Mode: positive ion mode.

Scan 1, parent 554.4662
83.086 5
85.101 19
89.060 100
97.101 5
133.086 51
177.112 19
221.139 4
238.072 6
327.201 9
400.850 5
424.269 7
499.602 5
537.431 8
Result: Likely formula C29H60O8 ([M+NH4]+, ion C29H64NO8+). Likely class: Organooxygen compounds. (p = 0.97). Observed at 349 s.
Peak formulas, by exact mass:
  m/z 327.201 C14H31O8+
  m/z 97.101 C7H13+
  m/z 85.101 C6H13+
  m/z 83.086 C6H11+
Ranked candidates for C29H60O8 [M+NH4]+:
  48% CCCCCCCCCCCCCCCOCCOCCOCCOCCOCCOCCOCCO
  52% other

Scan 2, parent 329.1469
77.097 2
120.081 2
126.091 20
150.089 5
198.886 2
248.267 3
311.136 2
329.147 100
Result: Ion formula C16H22N2NaO4+; adduct and structure open. (p = 0.91). Observed at 53 s.
Peak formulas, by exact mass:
  m/z 329.147 C16H22N2NaO4+ (precursor)
  m/z 311.136 C16H20N2NaO3+ (H2O lost)
  m/z 150.089 C7H13NNaO+
  m/z 126.091 C7H12NO+
  m/z 120.081 C8H10N+

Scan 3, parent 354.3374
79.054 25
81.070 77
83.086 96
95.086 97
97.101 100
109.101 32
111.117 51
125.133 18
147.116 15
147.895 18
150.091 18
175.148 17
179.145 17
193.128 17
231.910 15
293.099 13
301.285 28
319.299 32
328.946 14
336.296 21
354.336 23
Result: Ion formula C22H44NO2+; adduct and structure open. (p = 1.00). Observed at 343 s.
Peak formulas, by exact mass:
  m/z 354.336 C22H44NO2+ (precursor)
  m/z 319.299 C22H39O+ (H2O + NH3 lost)
  m/z 175.148 C13H19+
  m/z 147.116 C11H15+
  m/z 125.133 C9H17+
  m/z 111.117 C8H15+
  m/z 109.101 C8H13+
  m/z 97.101 C7H13+
  m/z 95.086 C7H11+
  m/z 83.086 C6H11+
  m/z 81.070 C6H9+
  m/z 79.054 C6H7+
Ranked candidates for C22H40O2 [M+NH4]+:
  13% [(E)-nonadec-8-enyl] prop-2-enoate, C=CC(=O)OCCCCCCCC=CCCCCCCCCCC
  87% other

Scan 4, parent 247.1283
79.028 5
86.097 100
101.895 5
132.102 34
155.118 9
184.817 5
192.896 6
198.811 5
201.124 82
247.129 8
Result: Likely formula C10H18N2O5 ([M+H]+, ion C10H19N2O5+). (p = 0.96). Observed at 49 s.
Peak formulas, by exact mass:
  m/z 247.129 C10H19N2O5+ (precursor)
  m/z 201.124 C9H17N2O3+ (CH2O2 lost)
  m/z 155.118 C8H15N2O+ (C2H4O4 lost)
  m/z 132.102 C6H14NO2+
  m/z 86.097 C5H12N+
Ranked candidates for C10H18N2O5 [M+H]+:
  43% beta-Aspartylleucine, CC(C)CC(NC(=O)CC(N)C(=O)O)C(=O)O
  3% Asp-Ile, CCC(C)C(NC(=O)C(N)CC(=O)O)C(=O)O
  54% other

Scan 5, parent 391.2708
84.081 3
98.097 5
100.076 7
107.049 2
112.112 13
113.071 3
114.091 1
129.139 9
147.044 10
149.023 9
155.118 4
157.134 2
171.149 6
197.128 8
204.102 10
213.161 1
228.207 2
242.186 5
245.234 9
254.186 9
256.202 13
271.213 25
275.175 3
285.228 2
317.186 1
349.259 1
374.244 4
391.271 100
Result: Likely formula C21H34N4O3 ([M+H]+, ion C21H35N4O3+). (p = 0.72). Observed at 32 s.
Peak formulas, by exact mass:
  m/z 391.271 C21H35N4O3+ (precursor)
  m/z 374.244 C21H32N3O3+ (NH3 lost)
  m/z 285.228 C14H29N4O2+
  m/z 275.175 C16H23N2O2+
  m/z 271.213 C13H27N4O2+
  m/z 256.202 C13H26N3O2+
  m/z 254.186 C13H24N3O2+
  m/z 245.234 C12H29N4O+
  m/z 242.186 C12H24N3O2+
  m/z 228.207 C12H26N3O+
  m/z 204.102 C12H14NO2+
  m/z 197.128 C10H17N2O2+
  m/z 171.149 C9H19N2O+
  m/z 157.134 C8H17N2O+
  m/z 155.118 C8H15N2O+
  m/z 149.023 C8H5O3+
  m/z 147.044 C9H7O2+
  m/z 129.139 C7H17N2+
  m/z 113.071 C5H9N2O+
  m/z 112.112 C7H14N+
  m/z 107.049 C7H7O+
  m/z 100.076 C5H10NO+
  m/z 98.097 C6H12N+
  m/z 84.081 C5H10N+

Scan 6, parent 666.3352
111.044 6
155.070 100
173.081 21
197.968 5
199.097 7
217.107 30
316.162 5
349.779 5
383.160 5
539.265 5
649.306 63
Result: Likely formula C30H48O15 ([M+NH4]+, ion C30H52NO15+). Likely class: Carboxylic acids and derivatives. (p = 0.92). Observed at 267 s.
Peak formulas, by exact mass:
  m/z 649.306 C30H49O15+ (NH3 lost)
  m/z 316.162 C11H26NO9+
  m/z 217.107 C10H17O5+
  m/z 199.097 C10H15O4+
  m/z 173.081 C8H13O4+
  m/z 155.070 C8H11O3+
  m/z 111.044 C6H7O2+
Ranked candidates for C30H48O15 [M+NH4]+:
  21% O=C1CCCCC(=O)OCCOCCOC(=O)CCCCC(=O)OCCOCCOC(=O)CCCCC(=O)OCCOCCO1 (in silico)
  79% other

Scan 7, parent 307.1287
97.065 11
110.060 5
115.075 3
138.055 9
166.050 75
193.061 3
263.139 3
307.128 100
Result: Formula C15H18N2O5 ([M+H]+), rings plus double bonds: 8. No structure assigned. Observed at 157 s.
Peak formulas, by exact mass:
  m/z 307.128 C15H19N2O5+ (precursor)
  m/z 166.050 C8H8NO3+
  m/z 138.055 C7H8NO2+
  m/z 110.060 C6H8NO+
  m/z 97.065 C6H9O+

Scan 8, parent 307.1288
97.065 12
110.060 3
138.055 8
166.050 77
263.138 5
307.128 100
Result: Ion C15H19N2O5+; neutral C15H18N2O5, RDBE 8; structure open. Observed at 179 s.
Peak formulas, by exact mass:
  m/z 307.128 C15H19N2O5+ (precursor)
  m/z 166.050 C8H8NO3+
  m/z 138.055 C7H8NO2+
  m/z 110.060 C6H8NO+
  m/z 97.065 C6H9O+

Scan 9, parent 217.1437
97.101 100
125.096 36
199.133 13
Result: Ion formula C11H21O4+; adduct and structure open. (p = 1.00). Observed at 174 s.
Peak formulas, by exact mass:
  m/z 199.133 C11H19O3+ (H2O lost)
  m/z 125.096 C8H13O+ (C3H8O3 lost)
  m/z 97.101 C7H13+

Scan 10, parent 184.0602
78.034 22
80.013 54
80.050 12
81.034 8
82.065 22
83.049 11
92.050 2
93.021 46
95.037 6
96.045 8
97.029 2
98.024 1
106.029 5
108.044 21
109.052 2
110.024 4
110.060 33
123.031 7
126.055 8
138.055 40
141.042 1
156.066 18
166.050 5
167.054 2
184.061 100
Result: Likely formula C8H9NO4 ([M+H]+, ion C8H10NO4+). Likely class: Pyridines and derivatives. (p = 0.99). Observed at 122 s.
Peak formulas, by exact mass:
  m/z 184.061 C8H10NO4+ (precursor)
  m/z 166.050 C8H8NO3+ (H2O lost)
  m/z 156.066 C7H10NO3+ (CO lost)
  m/z 138.055 C7H8NO2+ (CH2O2 lost)
  m/z 126.055 C6H8NO2+ (C2H2O2 lost)
  m/z 123.031 C6H5NO2+•
  m/z 110.060 C6H8NO+ (C2H2O3 lost)
  m/z 110.024 C5H4NO2+ (C3H6O2 lost)
  m/z 108.044 C6H6NO+ (C2H4O3 lost)
  m/z 106.029 C6H4NO+ (C2H6O3 lost)
  m/z 96.045 C5H6NO+ (C3H4O3 lost)
  m/z 95.037 C5H5NO+•
  m/z 93.021 C5H3NO+•
  m/z 83.049 C5H7O+
  m/z 82.065 C5H8N+
  m/z 81.034 C5H5O+
  m/z 80.050 C5H6N+
  m/z 80.013 C4H2NO+
  m/z 78.034 C5H4N+
Ranked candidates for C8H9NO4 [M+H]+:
  11% 3,6-dimethoxypyridine-2-carboxylic acid, COc1ccc(OC)c(C(=O)O)n1
  89% other

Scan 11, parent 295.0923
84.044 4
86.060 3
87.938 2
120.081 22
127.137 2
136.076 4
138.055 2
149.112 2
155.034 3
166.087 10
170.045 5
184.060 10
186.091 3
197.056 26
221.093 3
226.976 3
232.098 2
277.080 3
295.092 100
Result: Likely formula C13H14N2O6 ([M+H]+, ion C13H15N2O6+). (p = 0.75). Observed at 91 s.
Peak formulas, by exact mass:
  m/z 295.092 C13H15N2O6+ (precursor)
  m/z 221.093 C11H13N2O3+ (C2H2O3 lost)
  m/z 197.056 C8H9N2O4+ (C5H6O2 lost)
  m/z 186.091 C12H12NO+
  m/z 184.060 C8H10NO4+
  m/z 170.045 C7H8NO4+
  m/z 166.087 C9H12NO2+
  m/z 155.034 C7H7O4+
  m/z 138.055 C7H8NO2+
  m/z 136.076 C8H10NO+
  m/z 120.081 C8H10N+
  m/z 86.060 C4H8NO+
  m/z 84.044 C4H6NO+

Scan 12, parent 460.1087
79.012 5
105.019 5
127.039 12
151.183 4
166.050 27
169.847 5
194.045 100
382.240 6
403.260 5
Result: Likely formula C18H21NO13 ([M+H]+, ion C18H22NO13+). (p = 0.98). Observed at 140 s.
Peak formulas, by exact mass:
  m/z 194.045 C9H8NO4+
  m/z 166.050 C8H8NO3+
  m/z 127.039 C6H7O3+
  m/z 105.019 C3H5O4+
Ranked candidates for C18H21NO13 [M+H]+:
  22% COc1ccc2c(c1)OC(OC1OC(COC(=O)CC(=O)O)C(O)C(O)C1O)C(=O)N2O (in silico)
  78% other

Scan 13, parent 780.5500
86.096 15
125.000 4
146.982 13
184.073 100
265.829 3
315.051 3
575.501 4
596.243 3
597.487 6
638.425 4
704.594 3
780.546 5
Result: Likely formula C44H78NO8P ([M+H]+, ion C44H79NO8P+). Likely class: Glycerophospholipids. (p = 0.97). Observed at 388 s.
Peak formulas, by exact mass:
  m/z 780.546 C44H79NO8P+ (precursor)
  m/z 184.073 C5H15NO4P+
  m/z 86.096 C5H12N+

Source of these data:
Sample origin: Zea mays
MS platform: Q-Exactive
Preparation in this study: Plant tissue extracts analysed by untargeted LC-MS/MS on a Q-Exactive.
Treatment: uninoculated control
Material: root
Time: time point T2
Project: Corn Time Laps II
